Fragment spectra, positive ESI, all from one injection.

{"spectrum": "S1", "precursor": 424.4141, "precursor_charge": "1+", "moz": [70.0667, 337.3009, 338.3786, 354.3694, 364.3939, 368.3890, 380.3875, 382.4049, 424.4151], "int": [1, 1, 61, 1, 7, 2, 1, 31, 100], "label": ["", "", "C23H48N+ (loss of C4H6O2)", "", "C25H50N+ (loss of C2H4O2)", "", "", "C25H52NO+ (loss of C2H2O)", "C27H54NO2+ (precursor)"]}
The ion is C27H54NO2+. RT 433 s.

{"spectrum": "S2", "precursor": 682.5396, "precursor_charge": "1+", "moz": [133.1016, 161.1308, 171.1158, 175.1473, 201.1609, 203.1792, 227.1794, 245.2262, 263.2377, 269.2277, 287.2357, 293.2242, 309.2400, 311.2370, 335.2570, 337.2734, 339.2888, 361.2709, 385.2740, 647.4984, 665.5126, 682.5404], "int": [2, 2, 2, 2, 2, 2, 2, 2, 2, 4, 2, 4, 2, 8, 2, 71, 5, 15, 22, 21, 28, 100], "label": ["", "", "", "", "", "", "", "", "", "C20H29+", "", "", "", "C22H31O+", "", "C21H37O3+", "C21H39O3+", "", "C25H37O3+", "", "C43H69O5+ (loss of NH3)", "C43H72NO5+ (precursor)"]}
Tentative composition C43H72NO5+. RT 434 s.

{"spectrum": "S3", "precursor": 732.5544, "precursor_charge": "1+", "moz": [184.0735, 195.0358, 196.0392, 341.3066, 591.5350, 732.5536], "int": [29, 7, 1, 1, 90, 100], "label": ["C5H15NO4P+", "", "", "", "C38H71O4+", "C40H79NO8P+ (precursor)"]}
The ion is C40H79NO8P+. RT 435 s.

{"spectrum": "S4", "precursor": 537.5345, "precursor_charge": "1+", "moz": [254.2482, 281.2959, 282.2804, 299.3068, 310.3111, 519.5277, 535.8232, 537.5359], "int": [2, 32, 79, 32, 2, 2, 2, 100], "label": ["", "C18H37N2+", "C18H36NO+", "C18H39N2O+", "", "", "", "C34H69N2O2+ (precursor)"]}
The ion is C34H69N2O2+. RT 438 s.

{"spectrum": "S5", "precursor": 752.5595, "precursor_charge": "1+", "moz": [95.0878, 133.1002, 135.1154, 161.1314, 175.1479, 203.1789, 241.1951, 269.2294, 271.2388, 294.3174, 307.3008, 327.2921, 361.2733, 392.2912, 484.2843, 569.4600, 579.5339, 593.5054, 611.5404, 734.5702, 750.1750, 752.5555], "int": [1, 1, 1, 1, 1, 2, 1, 2, 1, 2, 2, 1, 34, 19, 3, 1, 9, 1, 11, 1, 1, 100], "label": ["", "", "", "", "", "C15H23+", "", "", "", "C20H40N+", "C21H39O+", "", "C23H37O3+", "C20H43NO4P+", "C25H43NO6P+", "", "C37H71O4+", "", "C41H71O3+", "", "", "C43H79NO7P+ (precursor)"]}
Lipid PE O-38:5 (C43H78NO7P, [M+H]+); chains and positions are not fixed. RT 444 s.

{"spectrum": "S6", "precursor": 548.5399, "precursor_charge": "1+", "moz": [224.2377, 236.2378, 252.2682, 254.2499, 264.2687, 282.2816, 284.2959, 292.3021, 518.5306, 530.5306, 546.7849, 548.5403], "int": [1, 13, 6, 3, 65, 9, 1, 1, 3, 8, 1, 100], "label": ["", "C16H30N+", "C17H34N+", "", "C18H34N+", "", "", "", "C35H68NO+ (loss of CH2O)", "C36H68NO+ (loss of H2O)", "", "C36H70NO2+ (precursor)"]}
The ion is C36H70NO2+. RT 451 s.

{"spectrum": "S7", "precursor": 565.5656, "precursor_charge": "1+", "moz": [281.2962, 282.2802, 299.3070, 309.3279, 310.3117, 327.3385, 547.5569, 563.7558, 565.5652], "int": [47, 72, 45, 53, 76, 48, 9, 5, 100], "label": ["C18H37N2+", "C18H36NO+", "C18H39N2O+", "C20H41N2+", "C20H40NO+", "C20H43N2O+", "C36H71N2O+ (loss of H2O)", "", "C36H73N2O2+ (precursor)"]}
The ion is C36H73N2O2+. RT 462 s.

{"spectrum": "S8", "precursor": 636.5546, "precursor_charge": "1+", "moz": [81.0714, 95.0868, 121.1015, 123.1170, 135.1172, 149.1333, 245.2263, 247.2424, 263.2377, 265.2542, 291.2684, 311.2593, 313.2749, 337.2747, 339.2898, 363.2895, 365.3061, 527.4833, 599.6016, 601.5176, 619.5295, 636.5538], "int": [1, 1, 2, 1, 2, 1, 3, 1, 5, 3, 1, 29, 4, 68, 87, 2, 26, 2, 1, 100, 27, 24], "label": ["", "", "", "", "", "", "", "", "C18H31O+", "", "", "C19H35O3+", "C19H37O3+", "C21H37O3+", "C21H39O3+", "", "C23H41O3+", "", "", "C39H69O4+ (loss of H2O + NH3)", "C39H71O5+ (loss of NH3)", "C39H74NO5+ (precursor)"]}
DG 36:3, C39H70O5, [M+NH4]+; diacylglycerol by its class-specific fragments. Only the total of carbons and double bonds is known. RT 462 s.

{"spectrum": "S9", "precursor": 704.5563, "precursor_charge": "1+", "moz": [100.1142, 140.0697, 184.0728, 185.0751, 239.2392, 257.2459, 285.2379, 294.3193, 307.3009, 312.3018, 312.3305, 313.2755, 392.2940, 420.3245, 436.2770, 466.3085, 563.5383, 563.5716, 669.5495, 686.5397, 702.2944, 704.5568], "int": [1, 1, 12, 1, 1, 1, 1, 1, 2, 1, 1, 32, 16, 1, 2, 1, 8, 2, 1, 2, 1, 100], "label": ["", "", "C5H15NO4P+", "", "", "", "", "", "C21H39O+", "", "", "C19H37O3+", "C20H43NO4P+", "C22H47NO4P+", "", "", "C37H71O3+", "", "", "", "", "C39H79NO7P+ (precursor)"]}
The ion is C39H79NO7P+. RT 463 s.

{"spectrum": "S10", "precursor": 946.7127, "precursor_charge": "1+", "moz": [236.2348, 264.2690, 282.2827, 382.4008, 382.4190, 574.5959, 586.5938, 602.7108, 604.6003, 622.6081, 766.6428, 766.6725, 886.5740, 925.7520, 928.7020, 946.7204], "int": [2, 14, 2, 3, 1, 3, 12, 1, 87, 15, 2, 3, 7, 2, 100, 95], "label": ["", "C18H34N+", "", "", "", "C39H76NO+", "C40H76NO+", "", "C40H78NO2+", "", "", "", "", "", "", "C52H100NO13+ (precursor)"]}
Tentative: Hex2Cer 18:1;O2/22:0 (C52H99NO13, [M+H]+). Double-bond positions are not determined. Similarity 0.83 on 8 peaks. RT 463 s.

{"spectrum": "S11", "precursor": 622.5398, "precursor_charge": "1+", "moz": [191.1780, 257.2269, 271.2448, 275.2374, 289.2523, 299.2583, 309.2420, 311.2597, 313.2744, 325.2762, 327.2862, 337.2757, 339.2900, 349.2735, 351.2903, 353.3064, 363.2907, 565.5593, 587.5029, 604.5994, 605.5161, 622.5408], "int": [3, 8, 2, 13, 2, 12, 2, 4, 100, 3, 2, 3, 6, 16, 3, 9, 2, 2, 49, 1, 18, 59], "label": ["", "C19H29+", "", "C19H31O+", "", "C18H35O3+", "", "", "C19H37O3+", "", "", "", "C21H39O3+", "C22H37O3+", "", "C22H41O3+", "", "", "C38H67O4+ (loss of H2O + NH3)", "", "C38H69O5+ (loss of NH3)", "C38H72NO5+ (precursor)"]}
Fragments are those of a diacylglycerol. Mass fits DG 16:0_19:3, C38H68O5, as [M+NH4]+. RT 464 s.

{"spectrum": "S12", "precursor": 660.5553, "precursor_charge": "1+", "moz": [121.1017, 133.1013, 135.1169, 171.1165, 189.1636, 203.1791, 265.2519, 269.2262, 287.2372, 311.2584, 313.2733, 315.2670, 337.2733, 339.2892, 361.2738, 363.2885, 387.2897, 389.3058, 391.3207, 625.5183, 643.5280, 660.5541], "int": [2, 1, 2, 2, 2, 5, 2, 9, 16, 22, 22, 3, 8, 100, 21, 3, 3, 4, 1, 30, 36, 42], "label": ["", "", "", "", "", "C15H23+", "", "C20H29+", "C20H31O+", "C19H35O3+", "C19H37O3+", "", "C21H37O3+", "C21H39O3+", "C23H37O3+", "", "", "", "", "C41H69O4+ (loss of H2O + NH3)", "C41H71O5+ (loss of NH3)", "C41H74NO5+ (precursor)"]}
Fragments are those of a diacylglycerol. Mass fits DG 18:1_20:4, C41H70O5, as [M+NH4]+. RT 464 s.

{"spectrum": "S13", "precursor": 710.5708, "precursor_charge": "1+", "moz": [145.1023, 175.1477, 223.1485, 227.1821, 269.2281, 271.2415, 273.2554, 293.2251, 311.2386, 313.2511, 361.2720, 363.2900, 365.3044, 367.3199, 385.2737, 387.2890, 389.3091, 609.3918, 665.4543, 675.5347, 693.5453, 710.5712], "int": [1, 1, 1, 1, 2, 1, 1, 4, 7, 1, 2, 9, 56, 2, 13, 6, 2, 1, 1, 19, 24, 100], "label": ["", "", "", "", "", "", "", "", "C22H31O+", "", "", "C23H39O3+", "C23H41O3+", "", "C25H37O3+", "C25H39O3+", "", "", "", "C45H71O4+ (loss of H2O + NH3)", "C45H73O5+ (loss of NH3)", "C45H76NO5+ (precursor)"]}
diacylglycerol; DG 42:8; C45H72O5; [M+NH4]+. RT 465 s.

{"spectrum": "S14", "precursor": 698.5735, "precursor_charge": "1+", "moz": [171.1160, 269.2305, 279.2670, 293.2261, 311.2390, 325.2751, 339.2899, 351.2863, 353.3046, 377.3057, 385.2721, 425.3315, 439.3322, 453.3538, 523.4694, 565.5635, 589.5035, 616.4897, 616.5107, 663.5366, 681.5455, 698.5707], "int": [1, 1, 2, 5, 7, 3, 2, 4, 81, 3, 12, 4, 2, 4, 4, 11, 3, 2, 2, 19, 24, 100], "label": ["", "", "", "C22H29+", "C22H31O+", "", "", "", "C22H41O3+", "C24H41O3+", "", "", "", "", "", "", "", "", "", "C44H71O4+ (loss of H2O + NH3)", "C44H73O5+ (loss of NH3)", "C44H76NO5+ (precursor)"]}
Lipid: DG 19:1_22:6 (C44H72O5, [M+NH4]+). RT 470 s.

{"spectrum": "S15", "precursor": 804.5872, "precursor_charge": "1+", "moz": [184.0730, 185.0768, 186.0776, 195.0373, 335.3306, 385.2729, 420.3237, 508.2808, 657.5801, 663.5680, 744.5174, 746.5790], "int": [100, 25, 9, 4, 4, 98, 47, 7, 10, 27, 5, 9], "label": ["C5H15NO4P+", "", "", "", "C23H43O+", "", "C22H47NO4P+", "C27H43NO6P+", "C43H77O4+", "", "", ""]}
The ion is C47H83NO7P+. RT 470 s.

{"spectrum": "S16", "precursor": 662.5712, "precursor_charge": "1+", "moz": [121.1019, 135.1171, 149.1324, 265.2537, 271.2426, 289.2528, 299.2741, 311.2593, 313.2745, 315.2704, 317.2846, 337.2745, 339.2903, 363.2905, 365.3047, 389.3053, 391.3217, 553.4974, 627.5345, 644.5972, 645.5443, 662.5699], "int": [3, 3, 2, 2, 9, 16, 7, 60, 15, 3, 11, 8, 85, 60, 9, 9, 45, 3, 100, 6, 73, 52], "label": ["", "", "", "", "C20H31+", "C20H33O+", "C22H35+", "C19H35O3+", "C19H37O3+", "", "C22H37O+", "C21H37O3+", "C21H39O3+", "C23H39O3+", "C23H41O3+", "C25H41O3+", "C25H43O3+", "", "C41H71O4+ (loss of H2O + NH3)", "", "C41H73O5+ (loss of NH3)", "C41H76NO5+ (precursor)"]}
Fragments are those of a diacylglycerol. Mass fits DG 38:4, C41H72O5, as [M+NH4]+. RT 475 s.

{"spectrum": "S17", "precursor": 738.6040, "precursor_charge": "1+", "moz": [203.1772, 269.2262, 293.2306, 311.2415, 313.2534, 317.2814, 363.2893, 385.2684, 387.2912, 389.3065, 391.3226, 393.3370, 415.3195, 417.3386, 439.3453, 465.3553, 549.4832, 577.5140, 597.4872, 703.5630, 721.5765, 738.6003], "int": [1, 2, 3, 1, 3, 1, 3, 3, 6, 3, 27, 19, 3, 5, 4, 4, 2, 4, 3, 12, 26, 100], "label": ["", "C20H29+", "", "", "C22H33O+", "", "C23H39O3+", "", "C25H39O3+", "C25H41O3+", "C25H43O3+", "C25H45O3+", "C27H43O3+", "C27H45O3+", "C29H45NO2+•", "", "", "", "C39H65O4+", "", "C47H77O5+ (loss of NH3)", "C47H80NO5+ (precursor)"]}
[M+NH4]+ of DG 44:8, C47H76O5 (rule-based lipid annotation). RT 491 s.

{"spectrum": "S18", "precursor": 626.5710, "precursor_charge": "1+", "moz": [265.2535, 299.2574, 311.2585, 313.2745, 325.2728, 327.2900, 339.2899, 341.3054, 353.3058, 355.3214, 367.3203, 589.6428, 591.5323, 609.5452, 626.5695], "int": [1, 2, 3, 21, 2, 59, 56, 3, 20, 4, 2, 1, 100, 9, 20], "label": ["", "", "", "C19H37O3+", "", "C20H39O3+", "C21H39O3+", "", "C22H41O3+", "", "", "", "C38H71O4+ (loss of H2O + NH3)", "C38H73O5+ (loss of NH3)", "C38H76NO5+ (precursor)"]}
[M+NH4]+ of DG 35:1, C38H72O5 (rule-based lipid annotation). Sum composition; the individual chains are not resolved. RT 492 s.

{"spectrum": "S19", "precursor": 714.6050, "precursor_charge": "1+", "moz": [121.1020, 243.2106, 257.2253, 313.2617, 323.2738, 337.2751, 339.2899, 341.2942, 361.2738, 363.2895, 365.3080, 367.3214, 391.3213, 393.3369, 413.3053, 415.3190, 417.3361, 520.5071, 632.5349, 679.5621, 697.5766, 714.6033], "int": [1, 2, 2, 1, 6, 3, 45, 15, 2, 4, 2, 2, 13, 7, 2, 18, 1, 1, 4, 33, 58, 100], "label": ["", "C18H27+", "", "", "C24H35+", "C21H37O3+", "C21H39O3+", "", "", "C23H39O3+", "", "", "C25H43O3+", "C25H45O3+", "", "", "", "", "", "", "C45H77O5+ (loss of NH3)", "C45H80NO5+ (precursor)"]}
The ion is C45H80NO5+. Class: Glycerolipids. RT 496 s.

{"spectrum": "S20", "precursor": 610.6229, "precursor_charge": "1+", "moz": [282.2787, 309.3270, 310.3110, 311.2585, 327.3376, 339.2903, 565.5671, 575.5052, 575.5866, 591.6975, 592.5923, 593.5972], "int": [2, 17, 28, 1, 18, 1, 5, 2, 2, 1, 5, 100], "label": ["", "C20H41N2+", "C20H40NO+", "", "C20H43N2O+", "", "C36H73N2O2+ (loss of C2H7N)", "", "", "", "", "C38H77N2O2+ (loss of NH3)"]}
Tentative composition C38H80N3O2+. Another ion of the same compound would help confirm this. RT 500 s.

{"spectrum": "S21", "precursor": 634.6121, "precursor_charge": "1+", "moz": [236.2375, 238.2532, 250.2530, 262.2533, 264.2685, 268.2631, 276.2693, 280.2640, 282.2807, 586.5908, 598.5903, 616.6016, 634.6125], "int": [2, 2, 28, 16, 8, 4, 1, 3, 1, 3, 14, 100, 23], "label": ["", "", "C17H32N+", "C18H32N+", "C18H34N+", "", "", "", "", "", "C41H76NO+ (loss of 2 H2O)", "C41H78NO2+ (loss of H2O)", "C41H80NO3+ (precursor)"]}
Likely formula C41H79NO3 ([M+H]+, ion C41H80NO3+). RT 501 s.

{"spectrum": "S22", "precursor": 740.6205, "precursor_charge": "1+", "moz": [313.2706, 339.2878, 341.2857, 363.2890, 365.3075, 367.3204, 389.3043, 391.3229, 413.3045, 415.3233, 417.3390, 419.3521, 439.3392, 441.3386, 467.3708, 551.5058, 593.6014, 599.5042, 658.5458, 705.5823, 723.5938, 740.6221], "int": [2, 10, 2, 3, 5, 7, 5, 9, 3, 2, 4, 4, 2, 3, 16, 6, 3, 11, 14, 17, 35, 100], "label": ["", "", "C24H37O+", "C23H39O3+", "C23H41O3+", "C23H43O3+", "C25H41O3+", "C25H43O3+", "C27H41O3+", "C27H43O3+", "C27H45O3+", "C27H47O3+", "", "C29H45O3+", "", "C35H67O4+", "C43H77+", "C39H67O4+", "", "C47H77O4+ (loss of H2O + NH3)", "C47H79O5+ (loss of NH3)", "C47H82NO5+ (precursor)"]}
Lipid: DG 44:7 (C47H78O5, [M+NH4]+). Sum composition; the individual chains are not resolved. RT 501 s.

{"spectrum": "S23", "precursor": 370.4041, "precursor_charge": "1+", "moz": [58.0684, 268.3041, 282.3160, 283.3235, 284.3330, 300.3264, 326.3781, 370.4050], "int": [1, 1, 19, 3, 2, 13, 1, 100], "label": ["", "", "C19H40N+ (loss of C5H12O)", "", "C19H42N+ (loss of C5H10O)", "C19H42NO+ (loss of C5H10)", "C22H48N+ (loss of C2H4O)", "C24H52NO+ (precursor)"]}
The ion is C24H52NO+. Class: Organonitrogen compounds. RT 507 s.

{"spectrum": "S24", "precursor": 837.6824, "precursor_charge": "1+", "moz": [654.6121, 778.6060, 837.6796], "int": [11, 22, 100], "label": ["", "C44H86NNaO6P+ (loss of C3H9N)", "C47H95N2NaO6P+ (precursor)"]}
Lipid SM 42:1;O2 (C47H95N2O6P, [M+Na]+); chains and positions are not fixed. RT 509 s.

{"spectrum": "S25", "precursor": 606.6168, "precursor_charge": "1+", "moz": [266.2847, 284.2956, 340.3572, 586.7260, 588.6082, 604.6719, 606.6172], "int": [30, 5, 11, 1, 32, 1, 100], "label": ["C18H36N+", "C18H38NO+", "C22H46NO+", "", "C40H78NO+ (loss of H2O)", "", "C40H80NO2+ (precursor)"]}
The ion is C40H80NO2+. RT 517 s.

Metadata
Sample origin: Homo sapiens
Sample: strain: Huh-7; method: positive mode QTOF; material: cultured liver cells
Dataset: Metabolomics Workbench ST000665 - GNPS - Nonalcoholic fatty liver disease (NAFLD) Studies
